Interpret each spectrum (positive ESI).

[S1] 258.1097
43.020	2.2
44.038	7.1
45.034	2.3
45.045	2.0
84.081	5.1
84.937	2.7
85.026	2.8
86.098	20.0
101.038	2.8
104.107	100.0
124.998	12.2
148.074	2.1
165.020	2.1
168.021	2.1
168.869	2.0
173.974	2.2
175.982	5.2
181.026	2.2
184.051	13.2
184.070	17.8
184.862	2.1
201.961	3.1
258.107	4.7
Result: The ion is C8H21NO6P+. Likely class: Glycerophospholipids. Another ion of the same compound would help confirm this. (p = 0.97).
Peaks:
- 84.081: C5H10N+
- 104.107: C5H14NO+
- 258.107: C8H21NO6P+ (precursor)

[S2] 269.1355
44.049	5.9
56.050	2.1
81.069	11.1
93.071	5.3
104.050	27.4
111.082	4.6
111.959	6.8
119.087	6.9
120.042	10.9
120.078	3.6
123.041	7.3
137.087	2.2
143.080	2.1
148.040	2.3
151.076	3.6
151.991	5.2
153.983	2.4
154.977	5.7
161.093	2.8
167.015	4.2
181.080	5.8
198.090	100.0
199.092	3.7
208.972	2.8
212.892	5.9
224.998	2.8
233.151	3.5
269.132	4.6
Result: Unassigned.

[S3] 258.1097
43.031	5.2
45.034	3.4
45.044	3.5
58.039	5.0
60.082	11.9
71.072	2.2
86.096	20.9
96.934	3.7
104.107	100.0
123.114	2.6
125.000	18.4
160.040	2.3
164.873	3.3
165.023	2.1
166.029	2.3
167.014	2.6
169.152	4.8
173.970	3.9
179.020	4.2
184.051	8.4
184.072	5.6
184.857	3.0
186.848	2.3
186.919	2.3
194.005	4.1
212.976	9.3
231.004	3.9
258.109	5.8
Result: The ion is C8H21NO6P+. Another ion of the same compound would help confirm this. (p = 0.98).
Peaks:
- 86.096: C5H12N+
- 104.107: C5H14NO+
- 125.000: C2H6O4P+
- 258.109: C8H21NO6P+ (precursor)

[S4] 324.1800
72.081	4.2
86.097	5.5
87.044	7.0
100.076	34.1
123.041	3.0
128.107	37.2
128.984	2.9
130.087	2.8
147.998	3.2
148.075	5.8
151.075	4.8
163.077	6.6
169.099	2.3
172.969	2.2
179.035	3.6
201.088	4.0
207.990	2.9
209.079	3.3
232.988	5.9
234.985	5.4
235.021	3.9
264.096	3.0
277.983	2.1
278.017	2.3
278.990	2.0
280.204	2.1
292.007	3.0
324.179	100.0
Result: Likely formula C17H25NO5 ([M+H]+, ion C17H26NO5+). (p = 0.92).
Peaks:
- 72.081: C4H10N+
- 86.097: C5H12N+
- 87.044: C4H7O2+
- 100.076: C5H10NO+
- 128.107: C7H14NO+
- 148.075: C9H10NO+
- 151.075: C9H11O2+
- 324.179: C17H26NO5+ (precursor)
Possible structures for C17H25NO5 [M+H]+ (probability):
- 0.21 ethyl 3-methoxy-4-(3-morpholin-4-ylpropoxy)benzoate, CCOC(=O)c1ccc(OCCCN2CCOCC2)c(OC)c1
- 0.14 ethyl 4-methoxy-3-(3-morpholin-4-ylpropoxy)benzoate, CCOC(=O)c1ccc(OC)c(OCCCN2CCOCC2)c1
- 0.14 2-ethyl-3-methoxy-4-(3-morpholin-4-ylpropoxy)benzoic acid, CCc1c(C(=O)O)ccc(OCCCN2CCOCC2)c1OC
- 0.07 2-ethyl-4-methoxy-3-(3-morpholin-4-ylpropoxy)benzoic acid, CCc1c(C(=O)O)ccc(OC)c1OCCCN1CCOCC1
- 0.44 none of these

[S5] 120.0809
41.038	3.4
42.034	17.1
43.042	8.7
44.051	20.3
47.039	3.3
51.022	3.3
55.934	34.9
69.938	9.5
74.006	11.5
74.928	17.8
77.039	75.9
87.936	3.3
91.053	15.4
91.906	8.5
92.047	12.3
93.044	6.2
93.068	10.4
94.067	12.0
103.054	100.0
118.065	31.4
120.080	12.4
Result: The ion is C8H10N+. (p = 0.95).
Peaks:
- 42.034: C2H4N+ (C6H6 lost)
- 77.039: C6H5+ (C2H5N lost)
- 103.054: C8H7+ (NH3 lost)
- 120.080: C8H10N+ (precursor)

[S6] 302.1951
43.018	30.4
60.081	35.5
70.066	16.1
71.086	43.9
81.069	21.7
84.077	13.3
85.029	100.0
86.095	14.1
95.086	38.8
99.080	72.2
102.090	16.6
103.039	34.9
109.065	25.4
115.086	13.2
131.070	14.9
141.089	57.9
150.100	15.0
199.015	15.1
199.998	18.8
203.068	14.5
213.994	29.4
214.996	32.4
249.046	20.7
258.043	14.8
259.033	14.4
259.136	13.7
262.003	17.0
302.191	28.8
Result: Lipid: CAR 8:1;O (C15H27NO5, [M+H]+).
Peaks:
- 43.018: C2H3O+
- 60.081: C3H10N+
- 71.086: C5H11+
- 81.069: C6H9+
- 85.029: C4H5O2+
- 95.086: C7H11+
- 99.080: C6H11O+
- 102.090: C5H12NO+
- 103.039: C4H7O3+
- 109.065: C7H9O+
- 131.070: C6H11O3+

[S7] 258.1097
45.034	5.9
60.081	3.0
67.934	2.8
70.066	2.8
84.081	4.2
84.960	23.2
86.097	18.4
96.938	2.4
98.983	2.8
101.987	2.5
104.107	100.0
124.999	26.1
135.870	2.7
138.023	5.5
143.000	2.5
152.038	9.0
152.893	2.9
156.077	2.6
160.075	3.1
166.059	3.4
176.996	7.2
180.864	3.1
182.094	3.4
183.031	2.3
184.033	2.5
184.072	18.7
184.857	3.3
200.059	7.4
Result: [M+H]+ of C8H20NO6P. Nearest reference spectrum Glycero-3-phosphocholine, C[N+](C)(C)CCOP(=O)([O-])OCC(O)CO; the fit is partial, so an isomer is as likely. Class: Lipids and lipid-like molecules / Glycerophospholipids.
Peaks:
- 45.034: C2H5O+
- 60.081: C3H10N+
- 86.097: C5H12N+
- 98.983: H4O4P+
- 104.107: C5H14NO+
- 124.999: C2H6O4P+
- 184.072: C5H15NO4P+ (C3H6O2 lost)

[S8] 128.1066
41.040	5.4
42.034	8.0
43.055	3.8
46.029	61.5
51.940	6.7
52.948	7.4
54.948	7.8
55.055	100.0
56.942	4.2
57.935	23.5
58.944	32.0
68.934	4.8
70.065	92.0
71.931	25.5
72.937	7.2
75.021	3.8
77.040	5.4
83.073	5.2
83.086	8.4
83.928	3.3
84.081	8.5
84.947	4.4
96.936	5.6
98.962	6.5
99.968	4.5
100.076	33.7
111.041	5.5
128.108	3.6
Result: Likely formula C7H13NO ([M+H]+, ion C7H14NO+). (p = 0.94).
Peaks:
- 42.034: C2H4N+ (C5H10O lost)
- 46.029: CH4NO+ (C6H10 lost)
- 55.055: C4H7+ (C3H7NO lost)
- 70.065: C4H8N+ (C3H6O lost)
- 83.086: C6H11+ (CH3NO lost)
- 84.081: C5H10N+ (C2H4O lost)
- 100.076: C5H10NO+ (C2H4 lost)
- 128.108: C7H14NO+ (precursor)
Possible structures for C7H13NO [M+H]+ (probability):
- 0.42 N-Cyclohexylformamide, O=CNC1CCCCC1
- 0.58 none of these

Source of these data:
Source: Homo sapiens
MS platform: 6545 Q-TOF LC/MS
Project: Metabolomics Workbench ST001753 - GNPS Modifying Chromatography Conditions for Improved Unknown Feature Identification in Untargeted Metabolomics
Tags: GNPS
